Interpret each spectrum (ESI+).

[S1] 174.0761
56.050 <13> "C3H6N+", 57.034 <100> "C3H5O+", 91.055 <13>, 104.071 <28> "C4H10NO2+ loss of C3H2O2", 105.070 <20>, 119.086 <22>, 128.071 <24> "C6H10NO2+ loss of CH2O2", 131.085 <22>, 132.066 <12> "C5H10NO3+ loss of C2H2O", 132.081 <26>, 146.081 <49> "C6H12NO3+ loss of CO", 148.097 <55>, 158.081 <17>, 174.077 <39> "C7H12NO4+ precursor"
ID: The ion is C7H12NO4+. Observed at 3.1 min.

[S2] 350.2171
74.097 <100>, 81.070 <14> "C6H9+", 93.070 <33> "C7H9+", 95.049 <10> "C6H7O+", 95.086 <19> "C7H11+", 105.070 <12> "C8H9+", 107.086 <33> "C8H11+", 109.065 <12> "C7H9O+", 109.101 <11> "C8H13+", 119.086 <9> "C9H11+", 135.080 <10> "C9H11O+", 135.117 <35>, 153.127 <43> "C10H17O+", 159.117 <9>
ID: The ion is C16H32NO7+. Observed at 3.1 min.

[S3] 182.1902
55.055 <7> "C4H7+", 72.938 <1>, 83.086 <21> "C6H11+ loss of C6H13N", 84.089 <1>, 98.984 <1>, 100.112 <24> "C6H14N+ loss of C6H10", 101.116 <2>, 113.964 <3>, 123.080 <1>, 131.974 <1>, 159.969 <1>, 182.190 <100> "C12H24N+ precursor"
ID: The ion is C12H24N+. Observed at 3.2 min.

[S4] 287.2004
95.086 <22> "C7H11+", 109.101 <32> "C8H13+", 121.101 <22>, 133.101 <31>, 157.101 <21> "C12H13+", 159.117 <22>, 171.117 <32> "C13H15+", 175.111 <27> "C12H15O+", 185.133 <39> "C14H17+", 199.148 <42> "C15H19+ loss of C4H8O2", 241.195 <100> "C18H25+ loss of CH2O2", 242.198 <21>, 271.205 <72>, 287.201 <65> "C19H27O2+ precursor"
ID: The ion is C19H27O2+. Observed at 3.4 min.

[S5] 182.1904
55.055 <7> "C4H7+", 72.938 <2>, 83.086 <22> "C6H11+ loss of C6H13N", 84.090 <1>, 99.044 <1>, 100.112 <23> "C6H14N+ loss of C6H10", 101.116 <2>, 113.964 <5>, 123.080 <2>, 131.974 <2>, 139.982 <1>, 141.959 <1>, 159.969 <1>, 182.190 <100> "C12H24N+ precursor"
ID: The ion is C12H24N+. Likely class: Organonitrogen compounds. Observed at 3.5 min.

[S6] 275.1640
81.070 <34> "C6H9+", 85.066 <39>, 95.086 <44> "C7H11+", 107.050 <100> "C7H7O+", 107.086 <37> "C8H11+", 109.065 <37> "C7H9O+", 119.086 <39> "C9H11+", 133.101 <29>, 135.081 <37> "C9H11O+", 145.101 <33>, 157.101 <30> "C12H13+", 159.117 <34>, 218.139 <33>, 275.164 <57> "C17H23O3+ precursor"
ID: Level 3: related to the [M+H]+ ion of 11-Ketotestosterone, CC12CCC(=O)C=C1CCC1C2C(=O)CC2(C)C(O)CCC12, with -C2H4 (-28.0313 Da). So [M+H]+ of C17H22O3. The scaffold is a hypothesis. Observed at 3.4 min.

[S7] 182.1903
55.055 <7> "C4H7+", 72.938 <2>, 83.086 <22> "C6H11+ loss of C6H13N", 84.089 <1>, 97.969 <1>, 100.112 <24> "C6H14N+ loss of C6H10", 101.116 <2>, 113.964 <5>, 131.974 <2>, 139.982 <1>, 141.959 <1>, 159.969 <1>, 182.190 <100> "C12H24N+ precursor"
ID: The ion is C12H24N+. Likely class: Organonitrogen compounds. Observed at 3.4 min.

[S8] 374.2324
57.071 <12> "C4H9+", 74.097 <100> "C4H12N+", 93.070 <7> "C7H9+", 107.086 <9> "C8H11+", 133.101 <7>, 134.096 <8> "C9H12N+", 145.101 <8>, 147.080 <9> "C10H11O+", 177.127 <7> "C12H17O+", 251.180 <10> "C19H23+", 315.195 <13> "C20H27O3+ loss of C2H5NO", 356.222 <56> "C22H30NO3+ loss of H2O", 357.226 <17>, 374.232 <76> "C22H32NO4+ precursor"
ID: The ion is C22H32NO4+. Observed at 3.4 min.

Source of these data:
Source given for the study: environmental samples
Instrument: Q Exactive HF
Preparation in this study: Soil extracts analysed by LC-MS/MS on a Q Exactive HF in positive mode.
Method: positive mode LC-MS/MS, Q Exactive HF
Material: forest soil
Setting: forest
Project: Tuebingen Forest Soil Meta-Metabolome
Accession: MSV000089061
